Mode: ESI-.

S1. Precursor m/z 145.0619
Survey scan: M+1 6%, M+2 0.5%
(40.019 1) (C2H2N-);(41.003 3);(41.998 100) (CNO-);(58.029 16) (C2H4NO-);(74.024 16) (C2H4NO2- glycinate);(82.029 4) (C4H4NO-);(84.045 16) (C4H6NO-);(86.024 2) (C3H4NO2-);(99.056 1) (C4H7N2O-);(101.071 5) (C4H9N2O-);(109.040 5) (C5H5N2O-);(127.051 24) (C5H7N2O2-);(128.035 7) (C5H6NO3-);(145.061 12) (precursor)
Interpretation: Level 2: Glutamine | C5H10N2O3 | [M-H]- | N=C(O)CCC(N)C(=O)O. Belongs to Organic acids and derivatives > Carboxylic acids and derivatives. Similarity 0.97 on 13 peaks. Elutes at 1.0 min. Collision energy 35.

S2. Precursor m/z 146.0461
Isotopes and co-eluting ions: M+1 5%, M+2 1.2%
(41.003 3);(41.998 5) (CNO-);(59.013 19);(74.024 3) (C2H4NO2- glycinate);(84.045 2);(85.029 2) (C4H5O2-);(101.933 1);(102.055 100) (C4H8NO2-);(128.035 23) (C5H6NO3-);(146.045 11) (precursor)
Interpretation: [M-H]- of glutamic acid (C5H9NO4); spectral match. NC(CCC(=O)O)C(=O)O. Class: Carboxylic acids and derivatives. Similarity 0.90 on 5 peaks. Elutes at 1.1 min. Collision energy 35.

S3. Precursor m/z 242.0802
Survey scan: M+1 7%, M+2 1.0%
(78.959 100) (O3P-);(96.969 2);(152.995 4) (C3H6O5P-);(160.841 1);(162.838 1);(168.042 11) (C4H11NO4P-);(242.079 5) (precursor)
Interpretation: Composition C7H17NO6P-; not identified further. Likely class: Organic phosphoric acids and derivatives. Estimated probability 1.00. Elutes at 1.1 min. Collision energy 35.

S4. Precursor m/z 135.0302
(41.003 2);(43.018 2);(44.998 7) (CHO2-);(55.018 2);(59.013 21) (C2H3O2-);(71.013 7) (C3H3O2-);(72.993 3);(75.008 100) (C2H3O3-);(78.959 4);(89.024 3);(96.969 2);(99.925 52);(100.925 1);(135.029 11) (precursor)
Interpretation: Composition C4H7O5-; not identified further. Estimated probability 1.00. Elutes at 1.1 min. Collision energy 35.

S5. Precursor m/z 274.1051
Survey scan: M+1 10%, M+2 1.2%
(58.029 4) (C2H4NO-);(74.024 6) (C2H4NO2-);(82.029 8) (C4H4NO-);(84.045 17) (C4H6NO-);(94.924 17);(96.922 15);(101.071 9) (C4H9N2O-);(109.040 10) (C5H5N2O-);(125.873 11);(127.051 44) (C5H7N2O2-);(128.035 100) (C5H6NO3-);(145.061 76) (C5H9N2O3-);(194.093 6) (C9H12N3O2-);(256.093 4) (C10H14N3O5-)
Interpretation: Composition C10H16N3O6-; not identified further. Likely class: Carboxylic acids and derivatives. Estimated probability 1.00. Elutes at 1.2 min. Collision energy 35.

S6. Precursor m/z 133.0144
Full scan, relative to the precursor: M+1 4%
(41.003 9) (C2HO-);(43.018 32) (C2H3O-);(44.998 5) (CHO2-);(59.013 5) (C2H3O2- acetate or sugar cross-ring ion);(71.013 100) (C3H3O2-);(72.993 26) (C2HO3-);(78.959 28);(89.024 5) (C3H5O3-);(96.969 14);(97.931 5);(100.933 7);(115.003 37) (C4H3O4-);(115.920 6);(133.013 10) (precursor)
Interpretation: [M-H]-, C4H6O5, O=C(O)CC(O)C(=O)O, Malic acid [level 2]. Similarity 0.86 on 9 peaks. Elutes at 1.3 min. Collision energy 35.

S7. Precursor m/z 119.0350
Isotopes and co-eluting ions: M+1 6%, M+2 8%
(41.003 5) (C2HO-);(43.018 16) (C2H3O-);(44.998 27) (CHO2-);(56.998 4);(57.034 3);(58.893 1);(59.013 6) (C2H3O2-);(72.993 10) (C2HO3-);(73.029 9) (C3H5O2-);(75.008 100) (C2H3O3-);(84.077 1);(101.924 20);(101.929 5);(119.034 40) (precursor)
Interpretation: Composition C4H7O4-; not identified further. Likely class: Organooxygen compounds. Estimated probability 1.00. Elutes at 1.4 min. Collision energy 35.

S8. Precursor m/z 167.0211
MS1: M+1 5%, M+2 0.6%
(41.014 2);(41.998 100) (CNO-);(69.009 17) (C2HN2O-);(96.020 16) (C3H2N3O-);(97.004 4) (C3HN2O2-);(98.035 1);(124.015 28) (C4H2N3O2-);(142.025 1);(167.020 20) (precursor)
Interpretation: [M-H]-, C5H4N4O3, Oc1nc(O)c2nc(O)[nH]c2n1, Uric acid [level 2]. (Organoheterocyclic compounds / Imidazopyrimidines). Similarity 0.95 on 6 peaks. Elutes at 1.5 min. Collision energy 35.

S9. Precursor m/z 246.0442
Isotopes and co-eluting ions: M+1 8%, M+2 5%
(57.975 3);(79.957 18);(93.034 16) (C6H5O-);(96.960 4) (HO4S-);(104.953 3);(106.042 9);(123.044 3);(127.870 4);(133.053 9);(148.076 100) (C9H10NO-);(166.087 7) (C9H12NO2-);(187.842 3);(223.963 3);(246.044 10) (precursor)
Interpretation: Likely formula C9H13NO5S ([M-H]-, ion C9H12NO5S-). Estimated probability 0.98. Elutes at 1.5 min. Collision energy 35.
Chance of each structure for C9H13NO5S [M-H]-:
- CNCC(O)c1ccc(OS(=O)(=O)O)cc1 (in silico): 0.13
- other: 0.87

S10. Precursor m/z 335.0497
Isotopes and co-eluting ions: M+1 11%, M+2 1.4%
(69.009 1);(96.020 5) (C3H2N3O-);(124.015 16) (C4H2N3O2-);(167.020 100) (C5H3N4O3-)
Interpretation: Composition C10H7N8O6-; not identified further. Estimated probability 0.95. Elutes at 1.5 min. Collision energy 35.

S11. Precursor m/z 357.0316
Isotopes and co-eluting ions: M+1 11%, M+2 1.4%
(69.009 1);(96.020 5) (C3H2N3O-);(124.015 16) (C4H2N3O2-);(167.020 100) (C5H3N4O3-);(168.024 1)
Interpretation: Composition C10H6N8NaO6-; not identified further. Another ion of the same compound would help confirm this. Estimated probability 0.96. Elutes at 1.5 min. Collision energy 35.

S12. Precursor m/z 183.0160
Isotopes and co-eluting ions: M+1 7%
(41.998 100) (CNO-);(69.009 11) (C2HN2O-);(96.020 2);(97.004 10) (C3HN2O2-);(112.015 1);(112.999 2);(140.009 2)
Interpretation: Likely formula C5H4N4O4 ([M-H]-, ion C5H3N4O4-). Estimated probability 0.99. Elutes at 1.5 min. Collision energy 35.
Chance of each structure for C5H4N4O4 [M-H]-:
- 1,3,6,8-Tetraazaspiro[4.4]nonane-2,4,7,9-tetrone, O=C1NC(=O)C2(N1)NC(=O)NC2=O: 0.24
- 5-Hydroxyisourate, O=C1N=C(O)C2(O)NC(O)=NC2=N1: 0.18
- O=C1NC(=O)C23NC(=O)NC2(N1)O3: 0.08
- 4-hydroxy-3,9-dihydropurine-2,6,8-trione, O=C1N=C2C(=O)NC(=O)NC2(O)N1: 0.03
- other: 0.47

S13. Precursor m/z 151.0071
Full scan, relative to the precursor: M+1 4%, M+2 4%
(79.957 4);(80.965 100) (HO3S-);(86.051 4);(88.066 9);(106.077 6);(151.006 1) (precursor)
Interpretation: Likely formula C4H8O4S ([M-H]-, ion C4H7O4S-). Estimated probability 0.83. Elutes at 1.6 min. Collision energy 35.
Chance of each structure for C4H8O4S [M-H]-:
- 3-oxobutane-1-sulfonic acid, CC(=O)CCS(=O)(=O)O: 0.12
- C=C(CO)CS(=O)(=O)O (in silico): 0.09
- 1-hydroxybut-2-ene-2-sulfonic acid, CC=C(CO)S(=O)(=O)O (in silico): 0.03
- other: 0.76

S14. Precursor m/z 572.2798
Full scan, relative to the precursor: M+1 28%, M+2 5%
(95.025 14) (C4H3N2O-);(127.051 35) (C5H7N2O2-);(131.082 56) (C5H11N2O2-);(141.066 12) (C6H9N2O2-);(167.045 27) (C7H7N2O3-);(173.103 32) (C6H13N4O2-);(184.072 36) (C7H10N3O3-);(223.083 34) (C9H11N4O3-);(230.150 11) (C10H20N3O3-);(241.093 100) (C9H13N4O4-);(243.181 23) (C11H23N4O2-);(336.165 12);(554.266 14) (C22H36N9O8-);(572.278 45) (precursor)
Interpretation: Likely formula C22H39N9O9 ([M-H]-, ion C22H38N9O9-). Estimated probability 0.99. Elutes at 1.6 min. Collision energy 35.

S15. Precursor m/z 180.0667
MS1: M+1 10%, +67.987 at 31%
(41.998 6) (CNO-);(44.998 7) (CHO2-);(72.009 98) (C2H2NO2-);(74.024 21) (C2H4NO2- glycinate);(92.919 3);(93.034 58) (C6H5O- from *c1ccc(O)cc1);(106.042 5);(107.050 3) (C7H7O- from *Cc1ccc(O)cc1);(119.050 100) (C8H7O-);(134.061 3) (C8H8NO-);(136.076 4);(162.056 1) (C9H8NO2-);(163.039 45) (C9H7O3-);(180.066 38) (precursor)
Interpretation: [M-H]- of Tyrosine (C9H11NO3); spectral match. c1(CC(N)C(=O)O)ccc(O)cc1. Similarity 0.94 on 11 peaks. Elutes at 1.7 min. Collision energy 35.

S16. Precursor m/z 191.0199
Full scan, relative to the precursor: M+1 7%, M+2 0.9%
(41.003 8) (C2HO-);(43.018 7) (C2H3O-);(44.998 2);(57.034 27) (C3H5O-);(58.959 2);(59.013 2) (C2H3O2- acetate or sugar cross-ring ion);(67.018 8) (C4H3O-);(85.029 53) (C4H5O2-);(87.008 83) (C3H3O3-);(102.948 2);(111.008 100) (C5H3O3-);(129.019 4) (C5H5O4-);(134.914 2);(191.019 2) (precursor)
Interpretation: Putatively Citric acid (C6H8O7, [M-H]-): O=C(O)CC(O)(CC(=O)O)C(=O)O. Compound class: Organic acids and derivatives > Carboxylic acids and derivatives. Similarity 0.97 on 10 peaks. Elutes at 1.7 min. Collision energy 35.

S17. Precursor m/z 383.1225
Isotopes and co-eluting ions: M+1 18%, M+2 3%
(72.009 5) (C2H2NO2-);(74.024 1);(93.034 6) (C6H5O- from *c1ccc(O)cc1);(106.042 2);(107.050 6);(119.050 12) (C8H7O-);(136.076 1);(163.039 22) (C9H7O3- from *C(Cc1ccc(O)cc1)C(=O)O);(180.066 100) (C9H10NO3-);(181.069 3);(201.958 1);(202.048 26) (C9H9NNaO3-);(383.121 4) (precursor)
Interpretation: [2M+Na-2H]-, C9H11NO3, NC(Cc1ccc(O)cc1)C(=O)O, Tyrosine [level 2]. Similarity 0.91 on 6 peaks. Elutes at 1.7 min. Collision energy 35.

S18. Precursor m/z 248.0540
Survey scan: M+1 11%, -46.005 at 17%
(44.998 14) (CHO2-);(60.987 10);(68.995 62) (CH2NaO2-);(72.009 33) (C2H2NO2-);(93.034 21) (C6H5O-);(96.960 58);(107.050 13) (C7H7O-);(112.985 57) (C2H2NaO4-);(119.050 52) (C8H7O-);(128.035 11) (C5H6NO3-);(154.973 15);(163.039 25) (C9H7O3-);(180.066 100) (C9H10NO3-);(202.047 12) (C9H9NNaO3-)
Interpretation: Composition C10H11NNaO5-; not identified further. Likely class: Carboxylic acids and derivatives. Another ion of the same compound would help confirm this. Estimated probability 0.98. Elutes at 1.7 min. Collision energy 35.

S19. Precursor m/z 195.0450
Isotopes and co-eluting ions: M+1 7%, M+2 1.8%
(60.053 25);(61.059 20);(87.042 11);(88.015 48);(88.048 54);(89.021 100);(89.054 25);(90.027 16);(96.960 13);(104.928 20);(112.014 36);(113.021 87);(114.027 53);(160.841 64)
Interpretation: Unassigned. Elutes at 2.5 min. Collision energy 35.

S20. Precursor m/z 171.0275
(44.998 15) (CHO2-);(57.034 50) (C3H5O-);(82.962 4);(92.996 2);(96.941 13);(98.956 19);(101.024 2);(103.039 100) (C4H7O3-);(114.951 60);(126.880 6);(126.951 2);(127.076 2);(142.946 8);(152.837 1)
Interpretation: Likely formula C4H8O3 ([M-H+HCOONa]-, ion C5H8NaO5-). Another ion of the same compound would help confirm this. Estimated probability 0.91. Elutes at 2.6 min. Collision energy 35.

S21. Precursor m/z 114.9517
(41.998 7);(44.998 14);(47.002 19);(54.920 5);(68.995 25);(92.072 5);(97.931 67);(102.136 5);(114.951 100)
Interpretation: No confident match or formula. Elutes at 2.8 min. Collision energy 35.

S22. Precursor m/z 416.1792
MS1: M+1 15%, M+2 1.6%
(113.035 32) (C4H5N2O2-);(116.071 49) (C5H10NO2-);(124.040 29) (C6H6NO2-);(127.051 67) (C5H7N2O2-);(129.103 42) (C6H13N2O-);(141.066 23) (C6H9N2O2-);(166.061 53) (C7H8N3O2-);(167.045 32) (C7H7N2O3-);(173.092 35) (C7H13N2O3-);(184.072 100) (C7H10N3O3-);(186.124 58) (C8H16N3O2-);(198.087 14) (C8H12N3O3-);(398.167 20) (C16H24N5O7-);(416.177 36) (precursor)
Interpretation: Likely formula C16H27N5O8 ([M-H]-, ion C16H26N5O8-). Likely class: Polypeptides. Estimated probability 0.98. Elutes at 3.5 min. Collision energy 35.
Chance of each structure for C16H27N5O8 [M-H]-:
- CC(C)C(NC(=O)CNC(=O)CNC(=O)CNC(=O)C(N)CCC(=O)O)C(=O)O (in silico): 0.14
- other: 0.86

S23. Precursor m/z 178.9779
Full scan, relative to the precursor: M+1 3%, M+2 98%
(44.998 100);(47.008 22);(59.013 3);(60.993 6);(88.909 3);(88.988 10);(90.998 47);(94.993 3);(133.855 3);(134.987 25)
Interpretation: Unassigned. Elutes at 3.8 min. Collision energy 35.

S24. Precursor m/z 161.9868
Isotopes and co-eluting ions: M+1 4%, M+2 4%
(40.019 19) (C2H2N-);(41.003 6) (C2HO-);(41.998 2);(70.029 1) (C3H4NO-);(77.965 23);(82.029 100) (C4H4NO-);(161.986 3) (precursor)
Interpretation: C4H5NO4S, seen as [M-H]-. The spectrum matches Acesulfame, CC1=CC(O)=NS(=O)(=O)O1 (MSI level 2). (Organic sulfuric acids and derivatives). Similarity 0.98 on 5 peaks. Elutes at 4.0 min. Collision energy 35.

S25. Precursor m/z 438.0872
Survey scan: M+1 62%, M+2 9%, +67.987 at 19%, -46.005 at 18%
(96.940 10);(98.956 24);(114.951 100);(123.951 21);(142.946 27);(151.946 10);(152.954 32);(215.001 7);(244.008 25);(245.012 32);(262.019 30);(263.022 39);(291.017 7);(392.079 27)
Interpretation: No confident match or formula. Elutes at 4.2 min. Collision energy 35.

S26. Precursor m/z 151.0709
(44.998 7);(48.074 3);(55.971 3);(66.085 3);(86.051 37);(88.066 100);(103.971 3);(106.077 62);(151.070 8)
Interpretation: No confident match or formula. Elutes at 4.7 min. Collision energy 35.

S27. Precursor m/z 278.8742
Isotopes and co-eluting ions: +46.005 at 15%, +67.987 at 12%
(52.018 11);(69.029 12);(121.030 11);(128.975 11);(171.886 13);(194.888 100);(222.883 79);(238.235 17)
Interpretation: No confident match or formula. Elutes at 5.3 min. Collision energy 35.

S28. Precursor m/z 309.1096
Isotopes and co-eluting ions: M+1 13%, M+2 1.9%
(74.024 6);(100.952 8);(116.947 8);(119.050 14) (C8H7O-);(123.158 4);(127.051 16) (C5H7N2O2-);(128.035 100) (C5H6NO3-);(144.942 5);(163.039 6) (C9H7O3-);(167.045 9) (C7H7N2O3-);(172.937 6);(180.066 34) (C9H10NO3-);(185.901 5);(204.108 5)
Interpretation: Level 3: C14H18N2O6 | [M-H]- | Glutamyltyrosine or isomer | NC(CCC(O)=NC(Cc1ccc(O)cc1)C(=O)O)C(=O)O. Belongs to Organic acids and derivatives / Carboxylic acids and derivatives. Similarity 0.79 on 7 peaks. Elutes at 5.3 min. Collision energy 35.

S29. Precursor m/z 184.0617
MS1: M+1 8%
(41.998 8) (CNO-);(82.029 19) (C4H4NO-);(84.045 5) (C4H6NO-);(98.024 100) (C4H4NO2-);(111.032 6);(112.040 10) (C5H6NO2-);(116.928 12);(123.157 4);(123.897 4);(129.152 4);(140.071 5) (C7H10NO2-)
Interpretation: Likely formula C8H11NO4 ([M-H]-, ion C8H10NO4-). Likely class: Carboxylic acids and derivatives. Estimated probability 0.98. Elutes at 5.4 min. Collision energy 35.
Chance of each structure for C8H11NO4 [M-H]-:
- 2-(2,5-dioxopyrrolidin-1-yl)butanoic acid, CCC(C(=O)O)N1C(=O)CCC1=O: 0.42
- other: 0.58

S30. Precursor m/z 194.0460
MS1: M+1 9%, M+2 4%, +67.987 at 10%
(41.998 27) (CNO-);(44.998 12) (CHO2-);(47.022 9);(57.976 10);(74.024 51) (C2H4NO2-);(80.965 15);(86.930 11);(89.869 12);(93.034 100) (C6H5O-);(100.003 57) (C3H2NO3-)
Interpretation: Composition C9H8NO4-; not identified further. Estimated probability 1.00. Elutes at 5.5 min. Collision energy 35.

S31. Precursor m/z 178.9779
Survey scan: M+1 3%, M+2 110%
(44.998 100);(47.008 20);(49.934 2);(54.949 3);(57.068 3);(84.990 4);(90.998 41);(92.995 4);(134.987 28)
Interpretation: No confident match or formula. Elutes at 5.5 min. Collision energy 35.

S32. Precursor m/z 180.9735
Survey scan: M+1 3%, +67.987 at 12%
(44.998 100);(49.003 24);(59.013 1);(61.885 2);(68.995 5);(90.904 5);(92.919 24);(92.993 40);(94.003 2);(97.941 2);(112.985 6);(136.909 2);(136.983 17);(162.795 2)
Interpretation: No annotation. Elutes at 5.6 min. Collision energy 35.

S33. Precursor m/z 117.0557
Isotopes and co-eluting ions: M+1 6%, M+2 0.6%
(44.998 1);(59.013 1);(71.050 100) (C4H7O-);(73.029 7) (C3H5O2-);(99.925 59);(117.055 42) (precursor)
Interpretation: Composition C5H9O3-; not identified further. Estimated probability 0.99. Elutes at 5.7 min. Collision energy 35.

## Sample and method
Organism: Homo sapiens
Mass spectrometer: Thermo Orbitrap Fusion Lumos Tribrid
Sample metadata: material: bone marrow serum; treatment: CD19 CAR T cell therapy; time: day 28 after CAR T infusion; method: reversed-phase negative; clinical group: leukemia, long-term responder to CD19 CAR T therapy; sample source: Bone marrow serum
Project: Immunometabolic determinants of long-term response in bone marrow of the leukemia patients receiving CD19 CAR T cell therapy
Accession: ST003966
